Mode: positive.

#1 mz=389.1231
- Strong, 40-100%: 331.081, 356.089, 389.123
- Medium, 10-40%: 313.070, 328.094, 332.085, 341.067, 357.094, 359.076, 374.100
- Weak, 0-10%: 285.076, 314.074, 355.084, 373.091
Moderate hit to Artemetin, COc1ccc(-c2oc3cc(OC)c(OC)c(O)c3c(=O)c2OC)cc1OC; C20H20O8 as [M+H]+. The formula is firmer than the structure. Class: Phenylpropanoids and polyketides / Flavonoids. It comes off at 5.8 min.
Assigned peaks: 285.076: C16H13O5+; 313.070: C17H13O6+ (C3H8O2 lost); 328.094: C18H16O6+•; 331.081: C17H15O7+ (C3H6O lost); 341.067: C18H13O7+ (C2H8O lost); 356.089: C19H16O7+•; 359.076: C18H15O8+ (C2H6 lost); 374.100: C19H18O8+•; 389.123: precursor

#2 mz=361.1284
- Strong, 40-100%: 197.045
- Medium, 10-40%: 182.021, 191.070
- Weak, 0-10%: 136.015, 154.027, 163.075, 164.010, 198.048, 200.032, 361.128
C19H21O7+; most likely C19H20O7 as [M+H]+. No structure assigned. Confidence 1.00. It comes off at 5.9 min.
Assigned peaks: 182.021: C8H6O5+•; 191.070: C11H11O3+; 197.045: C9H9O5+; 361.128: precursor
Possible structures for C19H20O7 [M+H]+ (probability): COc1ccc(C2CC(=O)c3c(cc(OC)c(OC)c3O)O2)cc1OC (0.15); COc1ccc(C2CC(=O)c3c(cc(OC)c(O)c3OC)O2)cc1OC (0.04); something else (0.81)

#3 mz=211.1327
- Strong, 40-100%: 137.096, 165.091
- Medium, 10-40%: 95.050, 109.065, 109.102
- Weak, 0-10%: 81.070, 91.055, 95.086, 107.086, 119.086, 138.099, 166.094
C12H19O3+; most likely C12H18O3 as [M+H]+. No structure assigned. Confidence 0.95. It comes off at 6.0 min.
Assigned peaks: 81.070: C6H9+; 91.055: C7H7+; 95.050: C6H7O+; 95.086: C7H11+; 107.086: C8H11+; 109.065: C7H9O+; 109.102: C8H13+; 119.086: C9H11+ (C3H8O3 lost); 137.096: C9H13O+ (C3H6O2 lost); 165.091: C10H13O2+ (C2H6O lost)

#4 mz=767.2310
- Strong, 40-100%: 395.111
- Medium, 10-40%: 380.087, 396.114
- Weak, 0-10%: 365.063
The ion is C40H40NaO14+. Class: Flavonoids. Confidence 1.00. It comes off at 6.1 min.
Assigned peaks: 365.063: C18H14NaO7+; 380.087: C19H17NaO7+•; 395.111: C20H20NaO7+

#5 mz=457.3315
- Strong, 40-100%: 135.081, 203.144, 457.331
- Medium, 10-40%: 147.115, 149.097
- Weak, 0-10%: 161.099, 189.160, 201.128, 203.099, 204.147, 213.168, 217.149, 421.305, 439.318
The ion is C29H45O4+. Confidence 0.97. It comes off at 6.3 min.
Assigned peaks: 135.081: C9H11O+; 201.128: C14H17O+; 203.144: C14H19O+; 457.331: precursor

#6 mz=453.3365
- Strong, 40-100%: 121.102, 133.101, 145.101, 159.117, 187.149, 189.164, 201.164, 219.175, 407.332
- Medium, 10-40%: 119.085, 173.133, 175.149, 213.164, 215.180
The ion is C30H45O3+. Class: Prenol lipids. Confidence 1.00. It comes off at 6.4 min.
Assigned peaks: 119.085: C9H11+; 121.102: C9H13+; 133.101: C10H13+; 145.101: C11H13+; 159.117: C12H15+; 173.133: C13H17+; 175.149: C13H19+; 187.149: C14H19+; 189.164: C14H21+; 201.164: C15H21+; 213.164: C16H21+; 215.180: C16H23+; 219.175: C15H23O+; 407.332: C29H43O+ (CH2O2 lost)

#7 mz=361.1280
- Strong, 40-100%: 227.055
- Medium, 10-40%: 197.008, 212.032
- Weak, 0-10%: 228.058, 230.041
C19H21O7+; most likely C19H20O7 as [M+H]+. No structure assigned. Confidence 0.96. It comes off at 6.4 min.
Assigned peaks: 197.008: C8H5O6+; 212.032: C9H8O6+•; 227.055: C10H11O6+

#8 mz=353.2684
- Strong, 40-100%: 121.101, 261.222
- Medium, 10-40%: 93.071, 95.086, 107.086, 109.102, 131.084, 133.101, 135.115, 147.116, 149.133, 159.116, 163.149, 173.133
The ion is C21H37O4+. Confidence 1.00. It comes off at 6.4 min.
Assigned peaks: 93.071: C7H9+; 95.086: C7H11+; 107.086: C8H11+; 109.102: C8H13+; 121.101: C9H13+; 133.101: C10H13+; 147.116: C11H15+; 149.133: C11H17+; 163.149: C12H19+; 173.133: C13H17+; 261.222: C18H29O+ (C3H8O3 lost)

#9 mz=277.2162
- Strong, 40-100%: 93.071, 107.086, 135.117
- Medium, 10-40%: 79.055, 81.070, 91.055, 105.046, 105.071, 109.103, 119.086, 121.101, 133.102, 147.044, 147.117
The ion is C18H29O2+. Class: Fatty Acyls. Confidence 1.00. It comes off at 6.7 min.
Assigned peaks: 79.055: C6H7+; 81.070: C6H9+; 91.055: C7H7+; 93.071: C7H9+; 105.071: C8H9+; 107.086: C8H11+; 119.086: C9H11+; 121.101: C9H13+; 133.102: C10H13+; 135.117: C10H15+; 147.117: C11H15+

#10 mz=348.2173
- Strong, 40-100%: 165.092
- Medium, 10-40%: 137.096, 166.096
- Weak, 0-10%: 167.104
The ion is C20H30NO4+. Confidence 0.93. It comes off at 6.8 min.
Assigned peaks: 137.096: C9H13O+; 165.092: C10H13O2+
Possible structures for C20H26O4 [M+NH4]+ (probability): 2-Methoxy-6-(2-methoxy-4-propylphenoxy)-4-propylphenol, CCCc1ccc(Oc2cc(CCC)cc(OC)c2O)c(OC)c1 (0.18); something else (0.82)

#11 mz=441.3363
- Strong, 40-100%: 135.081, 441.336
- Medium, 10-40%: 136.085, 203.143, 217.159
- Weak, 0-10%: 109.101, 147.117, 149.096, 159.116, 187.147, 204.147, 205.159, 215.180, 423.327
The ion is C29H45O3+. Class: Prenol lipids. Confidence 1.00. It comes off at 7.0 min.
Assigned peaks: 109.101: C8H13+; 135.081: C9H11O+; 147.117: C11H15+; 149.096: C10H13O+; 203.143: C14H19O+; 205.159: C14H21O+; 215.180: C16H23+; 217.159: C15H21O+; 423.327: C29H43O2+ (H2O lost); 441.336: precursor

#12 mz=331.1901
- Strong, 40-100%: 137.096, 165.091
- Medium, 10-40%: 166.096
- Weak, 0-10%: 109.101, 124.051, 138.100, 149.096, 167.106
The ion is C20H27O4+. Confidence 0.99. It comes off at 7.3 min.
Assigned peaks: 109.101: C8H13+; 137.096: C9H13O+; 149.096: C10H13O+; 165.091: C10H13O2+; 167.106: C10H15O2+

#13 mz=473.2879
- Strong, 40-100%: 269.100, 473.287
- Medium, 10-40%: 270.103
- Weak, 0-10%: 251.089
C26H42NaO6+; most likely C26H42O6 as [M+Na]+. No structure assigned. Confidence 0.97. It comes off at 8.2 min.
Assigned peaks: 251.089: C11H16NaO5+; 269.100: C11H18NaO6+; 473.287: precursor

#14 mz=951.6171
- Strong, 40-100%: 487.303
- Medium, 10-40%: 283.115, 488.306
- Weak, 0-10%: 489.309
The ion is C54H88NaO12+. Confidence 0.94. It comes off at 8.5 min.
Assigned peaks: 283.115: C12H20NaO6+; 487.303: C27H44NaO6+

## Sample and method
Source given for the study: food metagenome
MS platform: maXis
This injection: setting: solid material, frozen; material: Tea_herbal; food category: food_source_plant; extract: ethanol-water (19:1); method: C18 reverse phase UHPLC, ESI positive, Bruker maXis impact HD
Study: GFOP - Food - Beverage - Data set 1
Repository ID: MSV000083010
